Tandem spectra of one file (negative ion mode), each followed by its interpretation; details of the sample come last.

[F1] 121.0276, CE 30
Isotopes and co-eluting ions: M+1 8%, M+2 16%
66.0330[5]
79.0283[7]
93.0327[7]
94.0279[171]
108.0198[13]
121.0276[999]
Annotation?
Not annotated. Observed at 12.9 min.

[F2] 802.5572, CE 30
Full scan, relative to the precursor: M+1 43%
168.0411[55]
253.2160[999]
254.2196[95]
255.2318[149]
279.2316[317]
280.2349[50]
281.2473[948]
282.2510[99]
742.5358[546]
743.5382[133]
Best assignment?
[M+HCOO]- of PC 16:1_18:1, C42H80NO8P (rule-based lipid annotation). Observed at 12.7 min.
Assigned peaks: 168.0411 C4H11NO4P-; 253.2160 C16H29O2-; 255.2318 C16H31O2-; 279.2316 C18H31O2-; 281.2473 C18H33O2-; 742.5358 C41H77NO8P- loss of C2H4O2

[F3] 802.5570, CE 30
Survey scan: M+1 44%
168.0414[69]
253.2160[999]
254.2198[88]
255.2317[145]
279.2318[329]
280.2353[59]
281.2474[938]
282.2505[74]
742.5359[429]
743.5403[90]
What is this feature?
phosphatidylcholine; PC 16:1_18:1; C42H80NO8P; [M+HCOO]-. Observed at 12.9 min.
Assigned peaks: 168.0414 C4H11NO4P-; 253.2160 C16H29O2-; 255.2317 C16H31O2-; 279.2318 C18H31O2-; 281.2474 C18H33O2-; 742.5359 C41H77NO8P- loss of C2H4O2

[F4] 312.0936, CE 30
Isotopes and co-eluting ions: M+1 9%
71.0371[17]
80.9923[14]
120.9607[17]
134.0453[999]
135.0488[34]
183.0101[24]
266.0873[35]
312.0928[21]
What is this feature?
The ion is C11H14N5O6-. (p = 1.00). Observed at 12.7 min.
Assigned peaks: 134.0453 C4H8NO4-; 312.0928 C11H14N5O6- (precursor)

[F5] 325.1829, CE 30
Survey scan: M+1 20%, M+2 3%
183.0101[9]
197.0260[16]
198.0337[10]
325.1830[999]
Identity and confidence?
Ion C18H29O3S-, likely [M-H]- of C18H30O3S; structure open. Likely class: Benzene and substituted derivatives. (p = 0.99). Observed at 12.9 min.
Candidates for C18H30O3S [M-H]-, with the chance of each: 4-dodecan-3-ylbenzenesulfonic acid, CCCCCCCCCC(CC)c1ccc(S(=O)(=O)O)cc1, p=28%; something else, p=72%
Assigned peaks: 183.0101 C8H7O3S-; 197.0260 C9H9O3S-; 198.0337 C9H10O3S-•; 325.1830 C18H29O3S- (precursor)

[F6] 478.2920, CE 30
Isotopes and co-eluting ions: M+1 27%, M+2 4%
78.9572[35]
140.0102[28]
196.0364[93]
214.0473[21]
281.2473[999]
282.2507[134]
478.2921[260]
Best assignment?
Lipid: LPE 18:1 (C23H46NO7P, [M-H]-). Observed at 13.0 min.
Assigned peaks: 196.0364 C5H11NO5P-; 281.2473 C18H33O2-; 478.2921 C23H45NO7P- (precursor)

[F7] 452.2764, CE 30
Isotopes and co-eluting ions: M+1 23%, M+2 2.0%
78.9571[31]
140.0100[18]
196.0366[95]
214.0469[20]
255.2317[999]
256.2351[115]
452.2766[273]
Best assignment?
Level 3: LPE 16:0 | C21H44NO7P | [M-H]-. Observed at 12.8 min.
Assigned peaks: 196.0366 C5H11NO5P-; 255.2317 C16H31O2-; 452.2766 C21H43NO7P- (precursor)

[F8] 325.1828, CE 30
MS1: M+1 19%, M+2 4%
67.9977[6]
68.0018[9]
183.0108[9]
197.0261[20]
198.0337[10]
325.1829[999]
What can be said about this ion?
Ion C18H29O3S-, likely [M-H]- of C18H30O3S; structure open. Likely class: Benzene and substituted derivatives. (p = 0.94). Observed at 12.6 min.
Candidates for C18H30O3S [M-H]-, with the chance of each: Dodecylbenzenesulfonic acid, CCCCCCCCCCCCc1ccc(S(=O)(=O)O)cc1, p=30%; 4-dodecan-3-ylbenzenesulfonic acid, CCCCCCCCCC(CC)c1ccc(S(=O)(=O)O)cc1, p=9%; 2-dodecylbenzenesulfonic acid, CCCCCCCCCCCCc1ccccc1S(=O)(=O)O, p=5%; something else, p=56%
Assigned peaks: 183.0108 C8H7O3S-; 197.0261 C9H9O3S-; 198.0337 C9H10O3S-•; 325.1829 C18H29O3S- (precursor)

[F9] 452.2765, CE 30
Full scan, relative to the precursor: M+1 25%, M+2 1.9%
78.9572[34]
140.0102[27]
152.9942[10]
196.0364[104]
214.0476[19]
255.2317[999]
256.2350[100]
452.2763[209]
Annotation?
lysophosphatidylethanolamine; LPE 16:0; C21H44NO7P; [M-H]-. Observed at 12.7 min.
Assigned peaks: 196.0364 C5H11NO5P-; 255.2317 C16H31O2-; 452.2763 C21H43NO7P- (precursor)

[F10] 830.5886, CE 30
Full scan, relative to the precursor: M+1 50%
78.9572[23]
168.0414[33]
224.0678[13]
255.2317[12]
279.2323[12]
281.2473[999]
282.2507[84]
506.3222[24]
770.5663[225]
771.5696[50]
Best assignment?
[M+HCOO]- of PC 18:1_18:1, C44H84NO8P (rule-based lipid annotation). Observed at 12.9 min.
Assigned peaks: 281.2473 C18H33O2-; 770.5663 C43H81NO8P- loss of C2H4O2

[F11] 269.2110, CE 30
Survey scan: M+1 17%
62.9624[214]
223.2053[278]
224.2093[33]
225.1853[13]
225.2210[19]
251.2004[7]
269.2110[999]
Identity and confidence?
The ion is C16H29O3-. (p = 1.00). Observed at 12.6 min.
Assigned peaks: 223.2053 C15H27O- loss of CH2O2; 225.1853 C14H25O2- loss of C2H4O; 225.2210 C15H29O- loss of CO2; 269.2110 C16H29O3- (precursor)

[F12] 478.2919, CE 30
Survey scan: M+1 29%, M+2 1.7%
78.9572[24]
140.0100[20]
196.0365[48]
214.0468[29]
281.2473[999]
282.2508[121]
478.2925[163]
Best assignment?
Lipid: LPE 18:1 (C23H46NO7P, [M-H]-). Double-bond position and branching are not determined. Observed at 12.7 min.
Assigned peaks: 196.0365 C5H11NO5P-; 281.2473 C18H33O2-; 478.2925 C23H45NO7P- (precursor)

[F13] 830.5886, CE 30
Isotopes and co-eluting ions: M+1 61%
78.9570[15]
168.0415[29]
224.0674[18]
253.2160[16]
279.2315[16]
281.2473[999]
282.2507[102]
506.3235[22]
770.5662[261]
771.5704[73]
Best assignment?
Head-group and chain ions give phosphatidylcholine: PC 18:1_18:1, C44H84NO8P, [M+HCOO]-. Double-bond positions are not determined. Observed at 12.6 min.
Assigned peaks: 281.2473 C18H33O2-; 770.5662 C43H81NO8P- loss of C2H4O2

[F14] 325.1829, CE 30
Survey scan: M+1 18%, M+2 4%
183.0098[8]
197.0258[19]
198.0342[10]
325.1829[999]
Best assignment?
Ion C18H29O3S-, likely [M-H]- of C18H30O3S; structure open. Likely class: Benzene and substituted derivatives. (p = 0.99). Observed at 12.8 min.
Candidates for C18H30O3S [M-H]-, with the chance of each: 4-dodecan-3-ylbenzenesulfonic acid, CCCCCCCCCC(CC)c1ccc(S(=O)(=O)O)cc1, p=28%; something else, p=72%
Assigned peaks: 197.0258 C9H9O3S-; 198.0342 C9H10O3S-•; 325.1829 C18H29O3S- (precursor)

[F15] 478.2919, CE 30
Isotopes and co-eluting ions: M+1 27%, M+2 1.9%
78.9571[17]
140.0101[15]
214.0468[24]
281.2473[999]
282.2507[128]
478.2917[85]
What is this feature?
Level 3: LPE 18:1 | C23H46NO7P | [M-H]-. Observed at 12.6 min.
Assigned peaks: 281.2473 C18H33O2-; 478.2917 C23H45NO7P- (precursor)

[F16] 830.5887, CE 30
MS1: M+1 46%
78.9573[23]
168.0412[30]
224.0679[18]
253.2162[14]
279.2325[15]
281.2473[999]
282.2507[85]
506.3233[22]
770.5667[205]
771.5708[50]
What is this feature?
Head-group and chain ions give phosphatidylcholine: PC 18:1_18:1, C44H84NO8P, [M+HCOO]-. Observed at 13.0 min.
Assigned peaks: 281.2473 C18H33O2-; 770.5667 C43H81NO8P- loss of C2H4O2

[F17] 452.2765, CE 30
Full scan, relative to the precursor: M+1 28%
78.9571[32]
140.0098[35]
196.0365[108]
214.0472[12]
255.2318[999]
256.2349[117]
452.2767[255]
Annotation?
Fragments are those of a lysophosphatidylethanolamine. Mass fits LPE 16:0, C21H44NO7P, as [M-H]-. Observed at 12.9 min.
Assigned peaks: 196.0365 C5H11NO5P-; 255.2318 C16H31O2-; 452.2767 C21H43NO7P- (precursor)

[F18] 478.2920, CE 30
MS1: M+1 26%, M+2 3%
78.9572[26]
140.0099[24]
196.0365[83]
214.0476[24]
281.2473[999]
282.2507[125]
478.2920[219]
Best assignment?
[M-H]- of LPE 18:1, C23H46NO7P (rule-based lipid annotation). Observed at 12.8 min.
Assigned peaks: 196.0365 C5H11NO5P-; 281.2473 C18H33O2-; 478.2920 C23H45NO7P- (precursor)

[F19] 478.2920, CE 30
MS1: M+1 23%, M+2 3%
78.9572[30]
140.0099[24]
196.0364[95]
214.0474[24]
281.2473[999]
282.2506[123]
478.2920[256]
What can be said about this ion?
Lipid: LPE 18:1 (C23H46NO7P, [M-H]-). Observed at 12.9 min.
Assigned peaks: 196.0364 C5H11NO5P-; 281.2473 C18H33O2-; 478.2920 C23H45NO7P- (precursor)

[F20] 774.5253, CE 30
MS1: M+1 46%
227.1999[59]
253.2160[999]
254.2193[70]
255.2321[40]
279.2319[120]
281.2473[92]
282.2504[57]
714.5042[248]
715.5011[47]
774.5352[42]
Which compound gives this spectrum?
PC 16:1_16:1, C40H76NO8P, [M+HCOO]-; phosphatidylcholine by its class-specific fragments. Observed at 12.6 min.
Assigned peaks: 227.1999 C14H27O2-; 253.2160 C16H29O2-; 279.2319 C18H31O2-; 281.2473 C18H33O2-; 714.5042 C39H73NO8P- loss of C2H4O2

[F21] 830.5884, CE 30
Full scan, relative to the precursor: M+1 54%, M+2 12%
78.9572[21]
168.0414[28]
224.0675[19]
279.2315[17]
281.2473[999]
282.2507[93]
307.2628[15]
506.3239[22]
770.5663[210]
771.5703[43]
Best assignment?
PC 18:1_18:1, C44H84NO8P, [M+HCOO]-; phosphatidylcholine by its class-specific fragments. Observed at 12.8 min.
Assigned peaks: 281.2473 C18H33O2-; 770.5663 C43H81NO8P- loss of C2H4O2

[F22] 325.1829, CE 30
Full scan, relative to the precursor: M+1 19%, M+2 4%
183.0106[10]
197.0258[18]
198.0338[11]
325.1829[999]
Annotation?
Ion C18H29O3S-, likely [M-H]- of C18H30O3S; structure open. Likely class: Benzene and substituted derivatives. (p = 0.99). Observed at 13.0 min.
Candidates for C18H30O3S [M-H]-, with the chance of each: 4-dodecan-3-ylbenzenesulfonic acid, CCCCCCCCCC(CC)c1ccc(S(=O)(=O)O)cc1, p=28%; something else, p=72%
Assigned peaks: 183.0106 C8H7O3S-; 197.0258 C9H9O3S-; 198.0338 C9H10O3S-•; 325.1829 C18H29O3S- (precursor)

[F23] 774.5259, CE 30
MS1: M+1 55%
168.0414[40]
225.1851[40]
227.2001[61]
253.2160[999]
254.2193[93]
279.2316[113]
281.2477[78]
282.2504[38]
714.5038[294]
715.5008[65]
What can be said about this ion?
PC 16:1_16:1, C40H76NO8P, [M+HCOO]-; phosphatidylcholine by its class-specific fragments. Observed at 12.8 min.
Assigned peaks: 168.0414 C4H11NO4P-; 227.2001 C14H27O2-; 253.2160 C16H29O2-; 279.2316 C18H31O2-; 281.2477 C18H33O2-; 714.5038 C39H73NO8P- loss of C2H4O2

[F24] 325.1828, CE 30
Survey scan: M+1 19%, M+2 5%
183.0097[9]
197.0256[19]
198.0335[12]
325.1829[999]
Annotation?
Ion C18H29O3S-, likely [M-H]- of C18H30O3S; structure open. Likely class: Benzene and substituted derivatives. (p = 0.99). Observed at 12.7 min.
Candidates for C18H30O3S [M-H]-, with the chance of each: 4-dodecan-3-ylbenzenesulfonic acid, CCCCCCCCCC(CC)c1ccc(S(=O)(=O)O)cc1, p=28%; something else, p=72%
Assigned peaks: 197.0256 C9H9O3S-; 198.0335 C9H10O3S-•; 325.1829 C18H29O3S- (precursor)

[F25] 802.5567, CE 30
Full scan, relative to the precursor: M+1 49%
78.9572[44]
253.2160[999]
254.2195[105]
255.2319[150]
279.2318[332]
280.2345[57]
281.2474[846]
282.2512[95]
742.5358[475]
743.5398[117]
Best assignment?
Level 3: PC 16:1_18:1 | C42H80NO8P | [M+HCOO]-. Chain lengths come from the fragments; sn-positions and double-bond positions are open. Observed at 12.6 min.
Assigned peaks: 253.2160 C16H29O2-; 255.2319 C16H31O2-; 279.2318 C18H31O2-; 281.2474 C18H33O2-; 742.5358 C41H77NO8P- loss of C2H4O2

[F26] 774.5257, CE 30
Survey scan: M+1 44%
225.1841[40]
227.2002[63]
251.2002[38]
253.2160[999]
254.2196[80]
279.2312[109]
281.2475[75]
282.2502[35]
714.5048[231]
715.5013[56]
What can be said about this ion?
Fragments are those of a phosphatidylcholine. Mass fits PC 16:1_16:1, C40H76NO8P, as [M+HCOO]-. Double-bond positions are not determined. Observed at 12.9 min.
Assigned peaks: 227.2002 C14H27O2-; 253.2160 C16H29O2-; 279.2312 C18H31O2-; 281.2475 C18H33O2-; 714.5048 C39H73NO8P- loss of C2H4O2

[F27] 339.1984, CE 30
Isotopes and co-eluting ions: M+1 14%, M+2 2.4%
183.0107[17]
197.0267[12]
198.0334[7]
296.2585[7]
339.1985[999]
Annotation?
Ion C19H31O3S-, likely [M-H]- of C19H32O3S; structure open. Likely class: Benzene and substituted derivatives. (p = 0.90). Observed at 12.6 min.
Candidates for C19H32O3S [M-H]-, with the chance of each: 4-tridecylbenzenesulfonic acid, CCCCCCCCCCCCCc1ccc(S(=O)(=O)O)cc1, p=40%; 3-tridecylbenzenesulfonic acid, CCCCCCCCCCCCCc1cccc(S(=O)(=O)O)c1, p=3%; something else, p=57%
Assigned peaks: 183.0107 C8H7O3S-; 197.0267 C9H9O3S-; 198.0334 C9H10O3S-•; 339.1985 C19H31O3S- (precursor)

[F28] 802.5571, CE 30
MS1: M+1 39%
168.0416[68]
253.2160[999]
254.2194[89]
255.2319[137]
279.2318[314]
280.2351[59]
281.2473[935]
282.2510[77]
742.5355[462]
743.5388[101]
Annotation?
Head-group and chain ions give phosphatidylcholine: PC 16:1_18:1, C42H80NO8P, [M+HCOO]-. Observed at 12.8 min.
Assigned peaks: 168.0416 C4H11NO4P-; 253.2160 C16H29O2-; 255.2319 C16H31O2-; 279.2318 C18H31O2-; 281.2473 C18H33O2-; 742.5355 C41H77NO8P- loss of C2H4O2

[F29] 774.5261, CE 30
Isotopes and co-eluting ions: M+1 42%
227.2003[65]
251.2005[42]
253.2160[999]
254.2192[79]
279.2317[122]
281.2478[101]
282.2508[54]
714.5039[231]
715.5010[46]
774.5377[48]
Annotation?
PC 16:1_16:1, C40H76NO8P, [M+HCOO]-; phosphatidylcholine by its class-specific fragments. Observed at 13.0 min.
Assigned peaks: 227.2003 C14H27O2-; 251.2005 C16H27O2-; 253.2160 C16H29O2-; 279.2317 C18H31O2-; 281.2478 C18H33O2-; 714.5039 C39H73NO8P- loss of C2H4O2

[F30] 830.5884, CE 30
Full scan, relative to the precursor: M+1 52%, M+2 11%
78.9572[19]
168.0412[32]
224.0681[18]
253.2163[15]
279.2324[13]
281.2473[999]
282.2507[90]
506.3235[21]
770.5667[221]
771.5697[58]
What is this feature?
phosphatidylcholine; PC 18:1_18:1; C44H84NO8P; [M+HCOO]-. Observed at 12.7 min.
Assigned peaks: 281.2473 C18H33O2-; 770.5667 C43H81NO8P- loss of C2H4O2

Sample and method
Source: Homo sapiens
Preparation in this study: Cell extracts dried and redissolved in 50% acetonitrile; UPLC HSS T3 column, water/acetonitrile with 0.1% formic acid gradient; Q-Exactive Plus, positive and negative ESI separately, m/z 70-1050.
Material: colorectal cancer cells
Strain: RKO
Time: 72 h pyruvate deprivation
Method: negative mode, HSS T3 reversed phase
Treatment: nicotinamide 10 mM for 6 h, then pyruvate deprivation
Genotype: wild type (negative control shRNA)
Data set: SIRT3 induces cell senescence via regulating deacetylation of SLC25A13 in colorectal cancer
